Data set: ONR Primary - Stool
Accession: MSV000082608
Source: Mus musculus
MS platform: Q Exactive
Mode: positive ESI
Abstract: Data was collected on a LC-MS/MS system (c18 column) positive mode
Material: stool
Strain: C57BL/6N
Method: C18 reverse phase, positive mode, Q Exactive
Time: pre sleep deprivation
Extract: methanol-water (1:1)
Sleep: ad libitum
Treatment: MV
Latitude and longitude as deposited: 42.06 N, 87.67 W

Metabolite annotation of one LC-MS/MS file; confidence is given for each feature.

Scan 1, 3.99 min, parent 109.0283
	109.028;60 "precursor"
	87.004;42
	86.006;3
	81.070;23
	81.034;100 "C5H5O+ loss of CO"
	79.054;10
	77.999;7
	72.937;7
	67.055;54
	53.039;91 "C4H5+ loss of C2O2"
What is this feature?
Composition C6H5O2+; not identified further. Possibly formed in the source. Confidence 0.98.

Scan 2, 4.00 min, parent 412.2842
	412.285;100 "precursor"
	337.252;89 "C24H33O+ loss of C2H5NO2"
	319.242;52 "C24H31+ loss of C2H7NO3"
	227.143;30 "C16H19O+"
	213.164;32 "C16H21+"
	209.132;40 "C16H17+"
	199.148;25 "C15H19+"
	159.117;24 "C12H15+"
	158.081;39 "C7H12NO3+"
	76.039;62 "C2H6NO2+"
What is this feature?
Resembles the [M+H-2H2O]+ spectrum of Glycoursodeoxycholic acid (CC(CCC(=O)NCC(=O)O)C1CCC2C3C(O)CC4CC(O)CCC4(C)C3CCC12C, m/z 414.3003); the precursor differs by -H2. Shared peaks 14, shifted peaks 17. That gives C26H38NO3+. The formula is firmer than the structure.

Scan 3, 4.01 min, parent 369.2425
	369.241;100 "precursor"
	351.232;56 "C24H31O2+ loss of H2O"
	347.044;25
	333.220;20 "C24H29O+ loss of 2 H2O"
	241.159;8 "C17H21O+"
	227.143;20 "C16H19O+"
	209.133;39 "C16H17+"
	199.149;8 "C15H19+"
	197.131;8 "C15H17+"
	183.117;9 "C14H15+"
Best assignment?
Composition C24H33O3+; not identified further. Likely class: Steroids and steroid derivatives. Confidence 1.00.

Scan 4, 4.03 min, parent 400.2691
	400.269;100 "precursor"
	161.132;15 "C12H17+"
	135.117;12 "C10H15+"
	119.085;10 "C9H11+"
	95.085;16 "C7H11+"
	93.070;10 "C7H9+"
	85.028;34 "C4H5O2+"
	81.070;15 "C6H9+"
	69.070;13 "C5H9+"
	60.081;18 "C3H10N+"
Annotation?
Lipid: CAR 14:2;O2 (C21H37NO6, [M+H]+).

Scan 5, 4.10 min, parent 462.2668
	462.267;63 "precursor"
	337.252;78 "C24H33O+"
	319.241;48 "C24H31+"
	227.178;16
	227.143;29 "C16H19O+"
	209.132;46 "C16H17+"
	208.064;27 "C7H14NO4S+"
	199.148;29 "C15H19+"
	159.117;21 "C12H15+"
	126.022;100 "C2H8NO3S+"
Best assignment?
Ion formula probably C26H40NO4S+. Confidence 0.64.

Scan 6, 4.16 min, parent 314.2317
	314.232;45 "precursor"
	255.158;11 "C14H23O4+ loss of C3H9N"
	153.127;17 "C10H17O+"
	135.117;4 "C10H15+"
	111.117;4 "C8H15+"
	109.101;4
	85.028;100 "C4H5O2+"
	81.070;5 "C6H9+"
	69.070;6 "C5H9+"
	60.081;12 "C3H10N+"
Which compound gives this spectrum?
acylcarnitine; CAR 10:1; C17H31NO4; [M+H]+.

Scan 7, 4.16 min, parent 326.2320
	326.232;20 "precursor"
	308.221;10 "C18H30NO3+ loss of H2O"
	280.227;10 "C17H30NO2+ loss of CH2O2"
	177.127;14 "C12H17O+"
	149.132;10 "C11H17+"
	135.117;17 "C10H15+"
	133.101;13 "C10H13+"
	132.102;75 "C6H14NO2+"
	93.070;11 "C7H9+"
	86.096;100 "C5H12N+"
Which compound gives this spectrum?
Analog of JA-L-Ile (CCC=CCC1C(=O)CCC1CC(=O)NC(C(=O)O)C(C)CC); mass difference +2.0157, +H2. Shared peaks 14, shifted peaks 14. Ion C18H32NO4+, neutral C18H31NO4. The link is tentative.

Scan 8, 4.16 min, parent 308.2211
	308.221;38 "precursor"
	262.216;24 "C17H28NO+ loss of CH2O2"
	177.127;27 "C12H17O+"
	149.132;27 "C11H17+"
	135.117;36 "C10H15+"
	133.101;18 "C10H13+"
	132.102;87 "C6H14NO2+"
	107.085;14 "C8H11+"
	93.070;23 "C7H9+"
	86.096;100 "C5H12N+"
What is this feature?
Level 3: related to FA 10:2 amide of leucine, with +C2H2 (+26.0157 Da). 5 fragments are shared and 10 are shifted. Likely C18H29NO3, observed as [M+H]+. Probably C2H2 more (two carbons and a double bond); the site is not known. The link is tentative.

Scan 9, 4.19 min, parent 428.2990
	428.300;100 "precursor"
	133.101;11 "C10H13+"
	121.101;13 "C9H13+"
	118.086;13 "C5H12NO2+"
	95.085;18 "C7H11+"
	91.054;13 "C7H7+"
	85.028;22 "C4H5O2+"
	81.070;13 "C6H9+"
	60.081;17 "C3H10N+"
	57.070;11 "C4H9+"
What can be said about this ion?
CAR 16:2;O2, C23H41NO6, [M+H]+; acylcarnitine by its class-specific fragments.

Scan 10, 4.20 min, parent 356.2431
	356.243;100 "precursor"
	153.127;29 "C10H17O+"
	135.117;65 "C10H15+"
	107.085;20 "C8H11+"
	93.070;24 "C7H9+"
	85.028;38 "C4H5O2+"
	79.054;14 "C6H7+"
	69.070;19 "C5H9+"
	67.055;17 "C5H7+"
	60.081;20 "C3H10N+"
Which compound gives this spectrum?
CAR 12:2;O, C19H33NO5, [M+H]+; acylcarnitine by its class-specific fragments. Only the carbons, unsaturation and extra oxygens of the chain are known.

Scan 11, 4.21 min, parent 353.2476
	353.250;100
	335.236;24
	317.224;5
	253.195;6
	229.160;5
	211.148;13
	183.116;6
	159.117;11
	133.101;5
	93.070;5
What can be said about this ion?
Not annotated.

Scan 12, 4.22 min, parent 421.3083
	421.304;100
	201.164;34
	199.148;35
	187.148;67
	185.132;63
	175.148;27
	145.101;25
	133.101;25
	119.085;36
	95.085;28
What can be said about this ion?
Unassigned.

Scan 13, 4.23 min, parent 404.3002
	404.300;100 "precursor"
	197.190;23 "C13H25O+"
	189.163;20 "C14H21+"
	123.117;19 "C9H15+"
	109.101;21 "C8H13+"
	104.071;22 "C4H10NO2+"
	95.086;30 "C7H11+"
	85.028;71 "C4H5O2+"
	81.070;24 "C6H9+"
	60.081;24 "C3H10N+"
What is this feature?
Fragments are those of a acylcarnitine. Mass fits CAR 14:0;O2, C21H41NO6, as [M+H]+.

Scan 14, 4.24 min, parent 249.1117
	249.112;100 "precursor"
	204.078;14 "C12H12O3+•"
	203.179;12
	189.091;12 "C12H13O2+ loss of C2H4O2"
	187.075;22 "C12H11O2+ loss of C2H6O2"
	182.049;17
	161.095;6 "C11H13O+ loss of C3H4O3"
	159.081;26 "C11H11O+ loss of C3H6O3"
	131.085;17 "C10H11+"
	129.070;12 "C10H9+"
Which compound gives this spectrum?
Composition C14H17O4+; not identified further. Confidence 1.00.

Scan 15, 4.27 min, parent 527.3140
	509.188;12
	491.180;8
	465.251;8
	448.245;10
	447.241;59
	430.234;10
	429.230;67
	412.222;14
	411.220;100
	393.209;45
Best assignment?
No confident match or formula.

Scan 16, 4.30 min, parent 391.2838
	355.263;100 "C24H35O2+ loss of 2 H2O"
	337.252;24 "C24H33O+ loss of 3 H2O"
	309.258;32 "C23H33+ loss of CH6O4"
	193.122;14 "C12H17O2+"
	159.116;24 "C12H15+"
	147.117;22 "C11H15+"
	145.101;13 "C11H13+"
	107.085;24 "C8H11+"
	95.086;25 "C7H11+"
	81.070;21 "C6H9+"
What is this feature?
Composition C24H39O4+; not identified further. Likely class: Steroids and steroid derivatives. Confidence 1.00.

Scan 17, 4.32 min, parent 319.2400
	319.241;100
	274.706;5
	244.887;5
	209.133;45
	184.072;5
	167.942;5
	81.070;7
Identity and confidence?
No confident match or formula.

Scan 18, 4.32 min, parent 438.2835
	438.286;60 "precursor"
	379.212;7 "C21H31O6+ loss of C3H9N"
	277.179;39 "C17H25O3+"
	249.184;5
	163.075;8 "C10H11O2+"
	149.060;5 "C9H9O2+"
	123.044;48 "C7H7O2+"
	95.086;3
	85.028;100 "C4H5O2+"
	60.081;18 "C3H10N+"
What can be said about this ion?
acylcarnitine; CAR 17:4;O2; C24H39NO6; [M+H]+. Only the carbons, unsaturation and extra oxygens of the chain are known.

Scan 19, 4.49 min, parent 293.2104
	293.210;100 "precursor"
	275.200;28 "C18H27O2+ loss of H2O"
	177.127;15 "C12H17O+"
	163.111;16 "C11H15O+"
	151.112;77 "C10H15O+"
	107.085;28 "C8H11+"
	95.085;22 "C7H11+"
	95.049;47 "C6H7O+"
	93.069;24 "C7H9+"
	81.070;41 "C6H9+"
What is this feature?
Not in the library, but it fragments like FA 18:4 offset by +15.9949 = +O. (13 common, 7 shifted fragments) So [M+H]+ of C18H28O3. Treat the relationship as a lead only.

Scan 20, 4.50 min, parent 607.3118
	443.291;2
	370.130;2
	351.423;2
	291.170;26 "C16H23N2O3+"
	287.140;3
	273.160;4
	180.102;4 "C10H14NO2+"
	167.089;4
	166.086;100 "C9H12NO2+"
	148.075;23 "C9H10NO+"
Which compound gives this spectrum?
Composition C33H43N4O7+; not identified further. Likely class: Tetrapyrroles and derivatives. Confidence 0.97.

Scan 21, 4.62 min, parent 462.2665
	462.265;67 "precursor"
	337.252;87 "C24H33O+"
	319.242;46 "C24H31+"
	227.179;19 "C17H23+"
	227.143;36 "C16H19O+"
	213.163;20 "C16H21+"
	209.132;45 "C16H17+"
	208.064;19 "C7H14NO4S+"
	199.148;18 "C15H19+"
	126.022;100 "C2H8NO3S+"
Annotation?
Ion formula probably C26H40NO4S+. Confidence 0.64.

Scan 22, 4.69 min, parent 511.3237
	511.327;82 "precursor"
	465.253;11
	447.241;7
	349.271;100 "C20H38NaO3+"
	332.007;5
	257.772;6
	248.764;4
	185.042;92 "C6H10NaO5+"
	85.045;4
What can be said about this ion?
Composition C26H48NaO8+; not identified further. Confidence 0.91.

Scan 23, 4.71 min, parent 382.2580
	382.259;76 "precursor"
	232.118;100 "C10H18NO5+"
	161.133;23 "C12H17+"
	135.117;9 "C10H15+"
	119.086;12 "C9H11+"
	105.070;9 "C8H9+"
	95.086;13 "C7H11+"
	85.028;60 "C4H5O2+"
	81.070;9 "C6H9+"
	60.081;22 "C3H10N+"
Best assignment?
Fragments are those of a acylcarnitine. Mass fits CAR 14:3;O, C21H35NO5, as [M+H]+.

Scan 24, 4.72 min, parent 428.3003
	428.300;100 "precursor"
	351.216;8 "C20H31O5+ loss of C3H11NO"
	249.185;25 "C16H25O2+"
	144.102;9 "C7H14NO2+"
	137.096;7 "C9H13O+"
	135.117;10 "C10H15+"
	133.101;10 "C10H13+"
	121.101;21 "C9H13+"
	85.028;85 "C4H5O2+"
	60.081;21 "C3H10N+"
Annotation?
Fragments are those of a acylcarnitine. Mass fits CAR 16:2;O2, C23H41NO6, as [M+H]+. The places of the oxygens and of any double bond are not determined.

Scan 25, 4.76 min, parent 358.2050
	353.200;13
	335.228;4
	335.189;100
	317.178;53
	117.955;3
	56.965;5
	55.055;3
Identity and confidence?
No annotation.

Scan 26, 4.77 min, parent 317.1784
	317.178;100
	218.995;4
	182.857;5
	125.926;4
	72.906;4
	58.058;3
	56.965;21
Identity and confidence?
Unassigned.

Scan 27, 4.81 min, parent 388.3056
	388.305;55 "precursor"
	353.250;2
	311.222;6 "C18H31O4+ loss of C3H11NO"
	209.191;3
	144.102;2
	135.117;3
	86.032;3
	85.028;100 "C4H5O2+"
	81.070;3
	60.081;10 "C3H10N+"
Annotation?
[M+H]+ of CAR 14:0;O, C21H41NO5 (rule-based lipid annotation).

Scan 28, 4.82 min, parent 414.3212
	221.154;14 "C14H21O2+"
	144.101;4 "C7H14NO2+"
	121.101;5 "C9H13+"
	119.085;4 "C9H11+"
	118.086;42 "C5H12NO2+"
	109.101;6 "C8H13+"
	95.085;6 "C7H11+"
	85.028;100 "C4H5O2+"
	81.070;4 "C6H9+"
	60.081;14 "C3H10N+"
Annotation?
Level 3: CAR 16:1;O | C23H43NO5 | [M+H]+.

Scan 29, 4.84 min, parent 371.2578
	371.257;100 "precursor"
	354.249;10
	353.247;93 "C24H33O2+ loss of H2O"
	335.237;30 "C24H31O+ loss of 2 H2O"
	325.252;9 "C23H33O+ loss of CH2O2"
	197.132;10 "C15H17+"
	185.132;9 "C14H17+"
	159.117;23 "C12H15+"
	145.102;9 "C11H13+"
	95.086;10 "C7H11+"
Annotation?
Level 3: related to the [M+H]+ ion of 9-acetyl-17-hydroxy-10,14-dimethyl-20-oxahexacyclo[11.9.0.0<2,10>.0<4,9>.0<14, 19>.0<19,21>]docosane, CC(=O)C12CCCCC1CC1C3CC4OC45CC(O)CCC5(C)C3CCC12C, with -CH4 (-16.0313 Da). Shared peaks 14, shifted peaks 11. That gives C24H34O3 ([M+H]+). The link is tentative.

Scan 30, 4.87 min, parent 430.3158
	430.316;100 "precursor"
	191.179;19 "C14H23+"
	144.102;9 "C7H14NO2+"
	135.117;16 "C10H15+"
	121.101;23 "C9H13+"
	109.101;19 "C8H13+"
	95.085;14 "C7H11+"
	85.028;24 "C4H5O2+"
	81.070;10 "C6H9+"
	60.081;13 "C3H10N+"
Annotation?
acylcarnitine; CAR 16:1;O2; C23H43NO6; [M+H]+.

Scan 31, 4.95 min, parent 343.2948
	276.301;5
	240.232;100 "C15H30NO+"
	239.937;6
	161.133;7 "C12H17+"
	147.117;6 "C11H15+"
	135.117;6 "C10H15+"
	109.101;5 "C8H13+"
	95.086;8 "C7H11+"
	85.028;11 "C4H5O2+"
	57.070;5 "C4H9+"
Which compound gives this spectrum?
Composition C19H39N2O3+; not identified further. Likely class: Carboxylic acids and derivatives. Confidence 1.00.

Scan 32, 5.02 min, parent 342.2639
	342.264;39 "precursor"
	283.189;13
	181.159;3
	163.148;2
	157.049;2
	85.029;100 "C4H5O2+"
	60.081;9 "C3H10N+"
What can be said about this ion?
Level 3: CAR 12:1 | C19H35NO4 | [M+H]+. Double-bond position and branching are not determined.

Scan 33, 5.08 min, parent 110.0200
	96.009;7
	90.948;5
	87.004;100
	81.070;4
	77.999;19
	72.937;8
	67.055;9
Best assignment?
Unknown.

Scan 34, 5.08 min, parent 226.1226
	226.123;16 "precursor"
	181.101;10 "C14H13+ loss of CH3NO"
	178.971;4
	111.116;4
	91.054;100 "C7H7+"
	84.960;4
What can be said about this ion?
Composition C15H16NO+; not identified further. Confidence 1.00.

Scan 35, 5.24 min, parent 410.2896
	410.290;100 "precursor"
	189.164;30 "C14H21+"
	133.101;19 "C10H13+"
	119.085;21 "C9H11+"
	109.101;31 "C8H13+"
	91.054;12 "C7H7+"
	85.028;17 "C4H5O2+"
	81.070;12 "C6H9+"
	67.055;32 "C5H7+"
	60.081;19 "C3H10N+"
Which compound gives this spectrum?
[M+H]+ of CAR 16:3;O, C23H39NO5 (rule-based lipid annotation). The places of the oxygens and of any double bond are not determined.

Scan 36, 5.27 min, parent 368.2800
	368.281;52 "precursor"
	353.907;7
	309.206;13 "C18H29O4+ loss of C3H9N"
	207.174;8 "C14H23O+"
	149.133;7 "C11H17+"
	109.101;8 "C8H13+"
	95.086;11 "C7H11+"
	85.029;100 "C4H5O2+"
	83.086;8 "C6H11+"
	81.070;9 "C6H9+"
What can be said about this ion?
Composition C21H38NO4+; not identified further. Likely class: Fatty Acyls. Confidence 1.00.

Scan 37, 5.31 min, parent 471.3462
	453.336;55 "C30H45O3+ loss of H2O"
	203.179;48 "C15H23+"
	149.132;43 "C11H17+"
	135.117;43 "C10H15+"
	121.101;51 "C9H13+"
	111.080;47 "C7H11O+"
	109.101;100 "C8H13+"
	107.086;50 "C8H11+"
	95.086;95 "C7H11+"
	81.070;45 "C6H9+"
What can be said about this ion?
Composition C30H47O4+; not identified further. Likely class: Prenol lipids. Confidence 1.00.

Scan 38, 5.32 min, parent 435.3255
	435.325;100 "precursor"
	215.179;22 "C16H23+"
	201.164;26 "C15H21+"
	187.148;26 "C14H19+"
	159.117;29 "C12H15+"
	121.101;24 "C9H13+"
	119.085;23 "C9H11+"
	109.101;29 "C8H13+"
	107.086;27 "C8H11+"
	95.085;28 "C7H11+"
What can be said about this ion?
Composition C30H43O2+; not identified further. Confidence 1.00.
